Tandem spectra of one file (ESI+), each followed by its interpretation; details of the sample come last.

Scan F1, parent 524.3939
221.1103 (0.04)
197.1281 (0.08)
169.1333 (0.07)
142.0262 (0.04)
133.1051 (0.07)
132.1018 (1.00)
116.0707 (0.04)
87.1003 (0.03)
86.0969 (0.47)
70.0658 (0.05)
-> No annotation. Eluted at 3.8 min. Collision energy 30.

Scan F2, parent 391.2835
373.2730 (0.16) C24H37O3+ (H2O lost)
356.2658 (0.23)
355.2624 (0.79) C24H35O2+ (2 H2O lost)
337.2519 (0.31) C24H33O+ (3 H2O lost)
327.2676 (0.25) C23H35O+ (CH2O2 + H2O lost)
310.2604 (0.28)
309.2571 (1.00) C23H33+ (CH6O4 lost)
215.1792 (0.19) C16H23+ (C8H16O4 lost)
149.1323 (0.14) C11H17+
145.1010 (0.29) C11H13+
-> C24H38O4, seen as [M+H]+. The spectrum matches 12-Ketolithocholic acid, CC(CCC(=O)O)C1CCC2C3CCC4CC(O)CCC4(C)C3CC(=O)C12C (MSI level 2). (Lipids and lipid-like molecules / Steroids and steroid derivatives). Eluted at 3.6 min. Collision energy 30.

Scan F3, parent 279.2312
149.0231 (0.19)
137.1324 (0.18) C10H17+ (C8H14O2 lost)
135.1168 (0.17) C10H15+ (C8H16O2 lost)
123.1169 (0.22) C9H15+ (C9H16O2 lost)
120.0808 (0.29)
109.1014 (0.35) C8H13+ (C10H18O2 lost)
95.0859 (1.00) C7H11+ (C11H20O2 lost)
86.0969 (0.19)
81.0704 (0.91) C6H9+ (C12H22O2 lost)
67.0550 (0.64) C5H7+
-> The ion is best explained as C18H31O2+. Eluted at 3.4 min. Collision energy 30.

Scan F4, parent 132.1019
132.1018 (0.04) C6H14NO2+ (precursor)
87.1003 (0.06)
86.0969 (1.00) C5H12N+ (CH2O2 lost)
-> C6H14NO2+; most likely C6H13NO2 as [M+H]+. No structure assigned. Class: Carboxylic acids and derivatives. Eluted at 3.5 min. Collision energy 30.
Ranked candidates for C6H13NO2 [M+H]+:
- Leucine, CC(C)CC(N)C(=O)O, p=0.38
- Isoleucine, CCC(C)C(N)C(=O)O, p=0.09
- something else, p=0.53

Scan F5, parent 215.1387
215.1387 (0.26) C10H19N2O3+ (precursor)
171.0584 (0.13)
158.0269 (0.25)
141.0003 (0.42)
116.0707 (0.35) C5H10NO2+ (C5H9NO lost)
113.0711 (0.06) C5H9N2O+ (C5H10O2 lost)
95.0495 (0.06) C6H7O+ (C4H12N2O2 lost)
72.0815 (0.20) C4H10N+ (C6H9NO3 lost)
70.0658 (1.00) C4H8N+ (C6H11NO3 lost)
53.0395 (0.06) C4H5+ (C6H14N2O3 lost)
-> C10H19N2O3+; most likely C10H18N2O3 as [M+H]+. No structure assigned. Class: Carboxylic acids and derivatives. Eluted at 4.1 min. Collision energy 30.

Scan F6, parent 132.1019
132.1019 (0.04) C6H14NO2+ (precursor)
115.0617 (0.04)
87.1003 (0.06)
86.0969 (1.00) C5H12N+ (CH2O2 lost)
-> C6H14NO2+; most likely C6H13NO2 as [M+H]+. No structure assigned. Class: Carboxylic acids and derivatives. Eluted at 3.9 min. Collision energy 30.
Ranked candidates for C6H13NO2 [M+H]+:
- 2-(propylamino)propanoic acid, CCCNC(C)C(=O)O, p=0.10
- Leucine, CC(C)CC(N)C(=O)O, p=0.09
- something else, p=0.81

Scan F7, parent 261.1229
261.1229 (0.89) C14H17N2O3+ (precursor)
233.1281 (0.13) C13H17N2O2+ (CO lost)
155.0814 (0.21) C7H11N2O2+ (C7H6O lost)
147.0439 (0.06) C9H7O2+ (C5H10N2O lost)
137.0789 (0.08)
136.0756 (0.87) C8H10NO+ (C6H7NO2 lost)
107.0494 (0.23) C7H7O+ (C7H10N2O2 lost)
98.0604 (0.08) C5H8NO+ (C9H9NO2 lost)
86.0969 (0.09)
70.0658 (1.00) C4H8N+ (C10H9NO3 lost)
-> [M+H]+ of C14H16N2O3. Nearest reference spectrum cyclo(tyrosyl-prolyl), O=C1C(Cc2ccc(O)cc2)N=C(O)C2CCCN12; the fit is partial, so an isomer is as likely. Compound class: Organic acids and derivatives / Carboxylic acids and derivatives. Eluted at 3.7 min. Collision energy 30.

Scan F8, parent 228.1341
212.1110 (0.06)
211.1074 (0.50) C10H15N2O3+ (NH3 lost)
209.0918 (0.05)
182.1005 (0.05)
181.0969 (1.00) C9H13N2O2+ (CH5NO lost)
169.0969 (0.14) C8H13N2O2+ (C2H5NO lost)
141.1021 (0.20) C7H13N2O+ (C3H5NO2 lost)
125.0710 (0.05) C6H9N2O+ (C4H9NO2 lost)
123.0805 (0.05) C8H11O+ (C2H7N3O2 lost)
70.0658 (0.07) C4H8N+ (C6H10N2O3 lost)
-> C10H18N3O3+; most likely C10H14N2O3 as [M+NH4]+. No structure assigned. Class: Carboxylic acids and derivatives. Eluted at 3.6 min. Collision energy 30.

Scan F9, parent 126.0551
126.0550 (0.40) C6H8NO2+ (precursor)
124.0871 (0.07)
109.0763 (0.25)
109.0480 (0.07)
108.0447 (1.00) C6H6NO+ (H2O lost)
107.0607 (0.16)
84.0813 (0.11)
84.0449 (0.08) C4H6NO+ (C2H2O lost)
82.0657 (0.14) C5H8N+ (CO2 lost)
70.0659 (0.24) C4H8N+ (C2O2 lost)
-> C6H8NO2+; most likely C6H7NO2 as [M+H]+. No structure assigned. Eluted at 3.9 min. Collision energy 30.
Ranked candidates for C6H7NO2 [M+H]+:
- 4-Aminocatechol, Nc1ccc(O)c(O)c1, p=0.08
- 4-iminocyclohexa-1,5-diene-1,3-diol, N=C1C=CC(O)=CC1O, p=0.04
- something else, p=0.88

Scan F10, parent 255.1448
239.1220 (0.12)
238.1183 (1.00) C11H16N3O3+ (NH3 lost)
228.1016 (0.13)
195.1126 (0.41) C10H15N2O2+ (CH4N2O lost)
97.1016 (0.11) C7H13+ (C4H6N4O3 lost)
95.0860 (0.08) C7H11+ (C4H8N4O3 lost)
83.0861 (0.11) C6H11+ (C5H8N4O3 lost)
81.0705 (0.07) C6H9+ (C5H10N4O3 lost)
70.0658 (0.11) C4H8N+ (C7H11N3O3 lost)
69.0706 (0.11) C5H9+ (C6H10N4O3 lost)
-> Ion formula probably C11H19N4O3+. Eluted at 3.6 min. Collision energy 30.

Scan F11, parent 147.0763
145.0511 (0.23)
130.0499 (0.13) C5H8NO3+ (NH3 lost)
129.0754 (0.15)
102.0553 (1.00) C4H8NO2+ (CH3NO lost)
100.1124 (0.20)
100.0759 (0.12)
100.0219 (0.26)
88.0398 (0.35) C3H6NO2+ (C2H5NO lost)
87.0558 (0.16) C3H7N2O+ (C2H4O2 lost)
60.0453 (0.09) C2H6NO+ (C3H5NO2 lost)
-> C5H11N2O3+; most likely C5H10N2O3 as [M+H]+. No structure assigned. Eluted at 3.5 min. Collision energy 30.
Ranked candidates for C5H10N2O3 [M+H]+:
- Asparagine methyl ester, COC(=O)C(N)CC(N)=O, p=0.12
- something else, p=0.88

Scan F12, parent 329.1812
211.1074 (0.07) C10H15N2O3+ (C4H10N2O2 lost)
199.0710 (0.07) C8H11N2O4+ (C6H14N2O lost)
187.1270 (0.09)
186.1235 (1.00) C8H16N3O2+ (C6H9NO3 lost)
169.0969 (0.20) C8H13N2O2+ (C6H12N2O3 lost)
141.1021 (0.14) C7H13N2O+ (C7H12N2O4 lost)
116.0708 (0.59) C5H10NO2+
86.0969 (0.22) C5H12N+
72.0815 (0.34) C4H10N+
70.0658 (0.19) C4H8N+
-> C14H25N4O5+; most likely C14H24N4O5 as [M+H]+. No structure assigned. Class: Carboxylic acids and derivatives. Eluted at 4.0 min. Collision energy 30.
Ranked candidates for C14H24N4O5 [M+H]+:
- Asn-Val-Pro, CC(C)C(NC(=O)C(N)CC(N)=O)C(=O)N1CCCC1C(=O)O, p=0.55
- something else, p=0.45

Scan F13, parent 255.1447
239.1218 (0.12)
238.1181 (1.00) C11H16N3O3+ (NH3 lost)
210.1235 (0.02)
196.1159 (0.05)
195.1125 (0.45) C10H15N2O2+ (CH4N2O lost)
167.1176 (0.03)
70.0658 (0.09) C4H8N+ (C7H11N3O3 lost)
-> C11H19N4O3+; most likely C11H18N4O3 as [M+H]+. No structure assigned. Eluted at 3.4 min. Collision energy 30.
Ranked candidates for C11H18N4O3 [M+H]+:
- NC(=O)NCCCC1NC(=O)C2CCCN2C1=O (in silico), p=0.20
- something else, p=0.80

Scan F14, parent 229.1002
229.0996 (0.12) C10H17N2O2S+ (precursor)
212.1111 (0.06)
211.1074 (0.49)
183.1126 (0.04)
182.1004 (0.10)
181.0969 (1.00) C9H13N2O2+ (CH4S lost)
169.0969 (0.15) C8H13N2O2+ (C2H4S lost)
141.1021 (0.20) C7H13N2O+ (C3H4OS lost)
125.0710 (0.05) C6H9N2O+ (C4H8OS lost)
70.0658 (0.04) C4H8N+ (C6H9NO2S lost)
-> C10H17N2O2S+; most likely C10H16N2O2S as [M+H]+. No structure assigned. Class: Carboxylic acids and derivatives. Eluted at 3.5 min. Collision energy 30.
Ranked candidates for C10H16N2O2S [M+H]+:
- cyclo(methionylpropyl), CSCCC1NC(=O)C2CCCN2C1=O, p=0.31
- something else, p=0.69

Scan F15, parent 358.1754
358.1756 (0.44) C19H24N3O4+ (precursor)
330.1801 (0.25) C18H24N3O3+ (CO lost)
312.1699 (0.29) C18H22N3O2+ (CH2O2 lost)
260.1389 (0.99) C14H18N3O2+ (C5H6O2 lost)
243.1124 (0.39) C14H15N2O2+ (C5H9NO2 lost)
215.1176 (0.35) C13H15N2O+ (C6H9NO3 lost)
132.1019 (0.28) C6H14NO2+
116.0708 (0.56) C5H10NO2+
86.0969 (0.39) C5H12N+
70.0659 (1.00) C4H8N+
-> Ion formula probably C19H24N3O4+. Eluted at 3.5 min. Collision energy 30.

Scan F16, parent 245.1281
245.1281 (0.46) C14H17N2O2+ (precursor)
217.1331 (0.09) C13H17N2O+ (CO lost)
200.1070 (0.07) C13H14NO+ (CH3NO lost)
182.1005 (0.10)
181.0969 (1.00) C9H13N2O2+ (C5H4 lost)
120.0809 (0.26) C8H10N+ (C6H7NO2 lost)
100.0219 (0.07)
86.0969 (0.78) C5H12N+ (C9H5NO2 lost)
81.0341 (0.40) C5H5O+ (C9H12N2O lost)
70.0658 (0.40) C4H8N+ (C10H9NO2 lost)
-> C14H17N2O2+; most likely C14H16N2O2 as [M+H]+. No structure assigned. Eluted at 3.7 min. Collision energy 30.
Ranked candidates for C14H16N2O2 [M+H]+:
- cyclo(L-Phe-D-Pro), O=C1NC(Cc2ccccc2)C(=O)N2CCCC12, p=0.29
- something else, p=0.71

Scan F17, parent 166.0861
166.0862 (0.09) C9H12NO2+ (precursor)
149.0597 (0.02)
139.0976 (0.20)
131.0491 (0.03)
122.0713 (0.09)
121.0841 (0.08)
120.0808 (1.00) C8H10N+ phenylalanine immonium
81.0452 (0.03)
-> Phenylalanine, NC(Cc1ccccc1)C(=O)O; C9H11NO2, [M+H]+. No standard was run. Class: Carboxylic acids and derivatives. Eluted at 3.4 min. Collision energy 30.
Ranked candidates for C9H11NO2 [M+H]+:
- Phenylalanine, NC(Cc1ccccc1)C(=O)O, p=0.90
- something else, p=0.10

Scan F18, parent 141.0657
141.0656 (0.58) C6H9N2O2+ (precursor)
139.0865 (0.06)
124.0586 (0.07)
123.0553 (1.00) C6H7N2O+ (H2O lost)
112.0759 (0.09)
100.0760 (0.09)
98.0604 (0.05) C5H8NO+ (HNCO lost)
96.0811 (0.15)
95.0608 (0.07) C5H7N2+ (CH2O2 lost)
81.0453 (0.13) C4H5N2+ (C2H4O2 lost)
-> C6H9N2O2+; most likely C6H8N2O2 as [M+H]+. No structure assigned. Class: Azoles. Eluted at 4.0 min. Collision energy 30.
Ranked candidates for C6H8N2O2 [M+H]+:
- imidazole propionate, O=C(O)CCc1c[nH]cn1, p=0.49
- 2-(1,2-dihydropyrazin-2-yl)acetic acid, O=C(O)CC1C=NC=CN1, p=0.05
- something else, p=0.46

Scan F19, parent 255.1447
253.1655 (0.05)
253.1547 (0.04)
239.1218 (0.14)
238.1182 (1.00) C11H16N3O3+ (NH3 lost)
196.1163 (0.07)
195.1126 (0.69) C10H15N2O2+ (CH4N2O lost)
167.1177 (0.04)
122.0713 (0.03)
118.0322 (0.05)
70.0658 (0.12) C4H8N+ (C7H11N3O3 lost)
-> C11H19N4O3+; most likely C11H18N4O3 as [M+H]+. No structure assigned. Eluted at 3.9 min. Collision energy 30.
Ranked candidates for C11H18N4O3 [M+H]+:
- NC(=O)NCCCC1NC(=O)C2CCCN2C1=O (in silico), p=0.20
- something else, p=0.80

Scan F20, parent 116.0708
116.0707 (0.61) C5H10NO2+ (precursor)
114.0915 (0.03)
114.0745 (0.06)
98.0604 (0.13) C5H8NO+ (H2O lost)
96.0641 (0.07)
72.0815 (0.11) C4H10N+ (CO2 lost)
71.0692 (0.05)
70.0658 (1.00) C4H8N+ (CH2O2 lost)
55.0551 (0.03)
55.0187 (0.02)
-> The ion is C5H10NO2+. Class: Carboxylic acids and derivatives. May be an in-source fragment. Eluted at 4.0 min. Collision energy 30.

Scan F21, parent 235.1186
235.1186 (1.00) C11H15N4O2+ (precursor)
217.1081 (0.01) C11H13N4O+ (H2O lost)
207.1238 (0.05) C10H15N4O+ (CO lost)
166.0610 (0.04) C7H8N3O2+ (C4H7N lost)
162.1024 (0.04) C9H12N3+ (C2H3NO2 lost)
138.0661 (0.02) C6H8N3O+ (C5H7NO lost)
110.0715 (0.11) C5H8N3+ histidine immonium
86.0969 (0.01)
82.0529 (0.01)
70.0658 (0.05) C4H8N+ pyrrolinium (proline/pyrrolidine immonium)
-> Neutral formula C11H14N4O2 ([M+H]+); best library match Cyclo(his-pro), SMILES C1CCN2C(=O)C(Cc3cnc[nH]3)NC(=O)C12. (Organic acids and derivatives > Carboxylic acids and derivatives). Eluted at 3.9 min. Collision energy 30.

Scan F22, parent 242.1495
226.1265 (0.10)
225.1230 (0.77) C11H17N2O3+ (NH3 lost)
198.1317 (0.12)
197.1282 (1.00) C10H17N2O2+ (CH3NO lost)
196.0425 (0.50)
171.1125 (0.09) C8H15N2O2+ (C3H5NO lost)
141.0657 (0.09) C6H9N2O2+ (C5H11NO lost)
129.0658 (0.14) C5H9N2O2+ (C6H11NO lost)
86.0969 (0.74) C5H12N+ (C6H8N2O3 lost)
84.0449 (0.18) C4H6NO+ (C7H14N2O2 lost)
-> C11H20N3O3+; most likely C11H19N3O3 as [M+H]+. No structure assigned. Class: Carboxylic acids and derivatives. Eluted at 3.5 min. Collision energy 30.
Ranked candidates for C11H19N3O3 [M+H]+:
- CC(C)CC1NC(=O)C(CCC(N)=O)NC1=O, p=0.26
- something else, p=0.74

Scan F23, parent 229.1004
229.0998 (0.12) C10H17N2O2S+ (precursor)
212.1109 (0.06)
211.1075 (0.45)
184.0425 (0.06) C8H10NO2S+ (C2H7N lost)
182.1008 (0.10)
181.0969 (1.00) C9H13N2O2+ (CH4S lost)
169.0970 (0.13) C8H13N2O2+ (C2H4S lost)
141.1021 (0.20) C7H13N2O+ (C3H4OS lost)
86.0969 (0.08) C5H12N+ (C5H5NO2S lost)
70.0658 (0.07) C4H8N+ (C6H9NO2S lost)
-> C10H17N2O2S+; most likely C10H16N2O2S as [M+H]+. No structure assigned. Class: Carboxylic acids and derivatives. Eluted at 3.7 min. Collision energy 30.
Ranked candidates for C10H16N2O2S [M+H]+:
- cyclo(methionylpropyl), CSCCC1NC(=O)C2CCCN2C1=O, p=0.31
- something else, p=0.69

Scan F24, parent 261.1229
261.1230 (0.80) C14H17N2O3+ (precursor)
245.0917 (0.15) C13H13N2O3+ (CH4 lost)
233.1283 (0.14) C13H17N2O2+ (CO lost)
203.0813 (0.15) C11H11N2O2+ (C3H6O lost)
155.0814 (0.21) C7H11N2O2+ (C7H6O lost)
136.0756 (0.73) C8H10NO+ (C6H7NO2 lost)
123.0792 (0.36)
120.0809 (0.09) C8H10N+ (C6H7NO3 lost)
107.0494 (0.25) C7H7O+ (C7H10N2O2 lost)
70.0659 (1.00) C4H8N+ (C10H9NO3 lost)
-> [M+H]+ of C14H16N2O3: cyclo(tyrosyl-prolyl), O=C1NC(Cc2ccc(O)cc2)C(=O)N2CCCC12, or an isomer much like it. Class: Carboxylic acids and derivatives. Eluted at 3.9 min. Collision energy 30.
Ranked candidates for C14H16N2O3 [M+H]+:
- cyclo(tyrosyl-prolyl), O=C1NC(Cc2ccc(O)cc2)C(=O)N2CCCC12, p=0.18
- something else, p=0.82

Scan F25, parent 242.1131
242.1131 (1.00) C10H16N3O4+ (precursor)
225.1230 (0.18)
214.1183 (0.36) C9H16N3O3+ (CO lost)
211.0907 (0.09)
210.0871 (0.90) C9H12N3O3+ (CH4O lost)
197.1282 (0.14)
195.1126 (0.06)
122.0713 (0.16) C6H8N3+ (C4H8O4 lost)
101.0600 (0.08) C5H9O2+ (C5H7N3O2 lost)
86.0969 (0.08) C5H12N+ (C5H4N2O4 lost)
-> C10H16N3O4+; most likely C10H15N3O4 as [M+H]+. No structure assigned. Eluted at 4.0 min. Collision energy 30.

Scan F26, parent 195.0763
195.0762 (1.00) C9H11N2O3+ (precursor)
177.0656 (0.12) C9H9N2O2+ (H2O lost)
167.0813 (0.64) C8H11N2O2+ (CO lost)
150.0548 (0.29) C8H8NO2+ (CH3NO lost)
149.0708 (0.13) C8H9N2O+ (CH2O2 lost)
146.0711 (0.17)
132.0112 (0.11)
125.0709 (0.23) C6H9N2O+ (C3H2O2 lost)
121.0761 (0.53) C7H9N2+ (C2H2O3 lost)
106.0654 (0.32) C7H8N+ (C2H3NO3 lost)
-> The ion is C9H11N2O3+. Eluted at 4.1 min. Collision energy 30.

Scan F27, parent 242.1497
226.1268 (0.09)
225.1230 (0.70) C11H17N2O3+ (NH3 lost)
198.1320 (0.11)
197.1283 (1.00) C10H17N2O2+ (CH3NO lost)
194.1368 (0.12)
171.1125 (0.14) C8H15N2O2+ (C3H5NO lost)
129.0659 (0.14) C5H9N2O2+ (C6H11NO lost)
86.0970 (0.81) C5H12N+ (C6H8N2O3 lost)
84.0449 (0.18) C4H6NO+ (C7H14N2O2 lost)
72.0815 (0.11) C4H10N+ (C7H10N2O3 lost)
-> C11H20N3O3+; most likely C11H19N3O3 as [M+H]+. No structure assigned. Class: Carboxylic acids and derivatives. Eluted at 3.7 min. Collision energy 30.
Ranked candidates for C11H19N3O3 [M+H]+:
- CC(C)CC1NC(=O)C(CCC(N)=O)NC1=O, p=0.26
- something else, p=0.74

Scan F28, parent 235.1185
235.1185 (1.00) C11H15N4O2+ (precursor)
217.1082 (0.02) C11H13N4O+ (H2O lost)
207.1238 (0.05) C10H15N4O+ (CO lost)
166.0861 (0.03)
166.0609 (0.04) C7H8N3O2+ (C4H7N lost)
162.1023 (0.03) C9H12N3+ (C2H3NO2 lost)
138.0660 (0.02) C6H8N3O+ (C5H7NO lost)
120.0809 (0.05)
110.0715 (0.10) C5H8N3+ histidine immonium
70.0658 (0.05) C4H8N+ pyrrolinium (proline/pyrrolidine immonium)
-> Cyclo(his-pro), C11H14N4O2, [M+H]+, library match (level 2). SMILES O=C1NC(Cc2cnc[nH]2)C(=O)N2CCCC12. Compound class: Carboxylic acids and derivatives. Eluted at 3.4 min. Collision energy 30.

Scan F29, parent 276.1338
260.1108 (0.08)
259.1073 (0.50) C14H15N2O3+ (NH3 lost)
232.1160 (0.13)
231.1125 (0.83) C13H15N2O2+ (CH3NO lost)
186.0912 (0.10) C12H12NO+ (C2H6N2O2 lost)
173.1282 (0.13)
121.0842 (0.09)
120.0809 (1.00) C8H10N+ (C6H8N2O3 lost)
84.0449 (0.15) C4H6NO+ (C10H12N2O2 lost)
60.0452 (0.17) C2H6NO+
-> Ion formula probably C14H18N3O3+. Class: Carboxylic acids and derivatives. Eluted at 3.9 min. Collision energy 30.

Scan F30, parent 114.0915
114.0915 (1.00) C6H12NO+ (precursor)
112.0759 (0.06)
97.0651 (0.05)
96.0811 (0.42) C6H10N+ (H2O lost)
95.0607 (0.17)
86.0605 (0.11) C4H8NO+ (C2H4 lost)
72.0814 (0.36) C4H10N+ (C2H2O lost)
70.0658 (0.56) C4H8N+ (C2H4O lost)
68.0502 (0.07) C4H6N+ (C2H6O lost)
58.0660 (0.06) C3H8N+ (C3H4O lost)
-> The ion is C6H12NO+. Eluted at 3.4 min. Collision energy 30.

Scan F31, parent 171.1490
171.1490 (1.00) C9H19N2O+ (precursor)
169.0970 (0.10)
154.1225 (0.10) C9H16NO+ (NH3 lost)
152.0705 (0.06)
128.0706 (0.04)
126.0914 (0.14) C7H12NO+ (C2H7N lost)
96.0812 (0.08) C6H10N+ (C3H9NO lost)
86.0969 (0.06) C5H12N+ (C4H7NO lost)
69.0455 (0.22) C3H5N2+ (C6H14O lost)
58.0660 (0.45) C3H8N+ (C6H11NO lost)
-> Ion formula probably C9H19N2O+. Eluted at 4.0 min. Collision energy 30.

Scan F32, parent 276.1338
274.2739 (0.11)
259.1073 (0.53) C14H15N2O3+ (NH3 lost)
234.0427 (0.14)
232.1160 (0.13)
231.1125 (0.87) C13H15N2O2+ (CH3NO lost)
174.0218 (0.14)
146.0269 (0.13)
120.0809 (1.00) C8H10N+ (C6H8N2O3 lost)
118.0686 (0.11)
84.0449 (0.16) C4H6NO+ (C10H12N2O2 lost)
-> Ion formula probably C14H18N3O3+. Eluted at 3.4 min. Collision energy 30.

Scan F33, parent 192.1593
192.1592 (1.00) C9H22NO3+ (precursor)
175.1520 (0.06)
174.1487 (0.56) C9H20NO2+ (H2O lost)
157.1413 (0.01)
156.1382 (0.11) C9H18NO+ (2 H2O lost)
116.1071 (0.06) C6H14NO+ (C3H8O2 lost)
98.0968 (0.08) C6H12N+ (C3H10O3 lost)
86.0969 (0.02)
72.0815 (0.02)
59.0500 (0.02) C3H7O+ (C6H15NO2 lost)
-> C9H21NO3, seen as [M+H]+. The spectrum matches Triisopropanolamine, CC(O)CN(CC(C)O)CC(C)O (MSI level 2). Eluted at 3.5 min. Collision energy 30.

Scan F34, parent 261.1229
261.1230 (0.88) C14H17N2O3+ (precursor)
245.0137 (0.07)
233.1282 (0.12) C13H17N2O2+ (CO lost)
155.0814 (0.21) C7H11N2O2+ from *C1N=C(O)C2CCCN2C1=O
147.0439 (0.06) C9H7O2+ (C5H10N2O lost)
137.0789 (0.06)
136.0756 (0.85) C8H10NO+ tyrosine immonium
107.0494 (0.24) C7H7O+ hydroxybenzyl
98.0604 (0.08) C5H8NO+ (C9H9NO2 lost)
70.0659 (1.00) C4H8N+ pyrrolinium (proline/pyrrolidine immonium)
-> Putatively cyclo(tyrosyl-prolyl) (C14H16N2O3, [M+H]+): O=C1C(Cc2ccc(O)cc2)N=C(O)C2CCCN12. (Organic acids and derivatives > Carboxylic acids and derivatives). Eluted at 3.5 min. Collision energy 30.

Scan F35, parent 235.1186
235.1186 (1.00) C11H15N4O2+ (precursor)
233.2485 (0.02)
217.1080 (0.01) C11H13N4O+ (H2O lost)
207.1238 (0.05) C10H15N4O+ (CO lost)
166.0609 (0.04) C7H8N3O2+ (C4H7N lost)
162.1024 (0.03) C9H12N3+ (C2H3NO2 lost)
138.0660 (0.02) C6H8N3O+ (C5H7NO lost)
123.0792 (0.02)
110.0715 (0.10) C5H8N3+ histidine immonium
70.0659 (0.06) C4H8N+ pyrrolinium (proline/pyrrolidine immonium)
-> Neutral formula C11H14N4O2 ([M+H]+); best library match Cyclo(his-pro), SMILES O=C1NC(Cc2cnc[nH]2)C(=O)N2CCCC12. Class: Organic acids and derivatives > Carboxylic acids and derivatives. Eluted at 3.6 min. Collision energy 30.

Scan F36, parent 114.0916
114.0915 (1.00) C6H12NO+ (precursor)
112.0759 (0.04)
97.0652 (0.04) C6H9O+ (NH3 lost)
96.0812 (0.15) C6H10N+ (H2O lost)
95.0608 (0.09)
86.0606 (0.04) C4H8NO+ (C2H4 lost)
79.0548 (0.04) C6H7+ (H2O + NH3 lost)
72.0815 (0.12) C4H10N+ (C2H2O lost)
70.0659 (0.21) C4H8N+ (C2H4O lost)
69.0706 (0.04) C5H9+ (CH3NO lost)
-> The ion is C6H12NO+. Eluted at 3.6 min. Collision energy 30.

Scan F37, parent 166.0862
166.0861 (0.12) C9H12NO2+ (precursor)
149.0708 (0.07)
149.0597 (0.03)
139.0977 (0.02)
139.0864 (0.14)
131.0491 (0.04)
121.0841 (0.09)
120.0809 (1.00) C8H10N+ (CH2O2 lost)
118.0597 (0.03)
-> The ion is C9H12NO2+. Class: Carboxylic acids and derivatives. May be an in-source fragment. Eluted at 4.0 min. Collision energy 30.

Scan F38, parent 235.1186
235.1186 (1.00) C11H15N4O2+ (precursor)
233.2486 (0.02)
207.1238 (0.04) C10H15N4O+ (CO lost)
166.0609 (0.05) C7H8N3O2+ (C4H7N lost)
162.1024 (0.03) C9H12N3+ (C2H3NO2 lost)
138.0661 (0.02) C6H8N3O+ (C5H7NO lost)
123.0791 (0.06)
110.0715 (0.10) C5H8N3+ (C6H7NO2 lost)
105.0338 (0.02)
70.0658 (0.05) C4H8N+ (C7H7N3O2 lost)
-> C11H14N4O2, [M+H]+: Cyclo(his-pro) or an isomer (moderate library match). O=C1NC(Cc2cnc[nH]2)C(=O)N2CCCC12. Compound class: Carboxylic acids and derivatives. Eluted at 3.7 min. Collision energy 30.

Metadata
Species: Mus musculus gut microbiota
Mass spectrometer: Thermo Q Exactive Orbitrap
Study design: Fecal microbiota from mice were cultured anaerobically with 13C-labelled inulin or 13C-cellulose to trace fiber-derived metabolites. The design pairs each mouse sample across the two fibers, and the culture medium was analysed by stable isotope-resolved metabolomics.
Method: HILIC positive mode
Dose: 4 g/L
Time: 24 h
Material: culture medium of fecal microbiota
Treatment: 13C-cellulose
Title: Analysis of metabolites in gut microbioal culture media and microbial cells
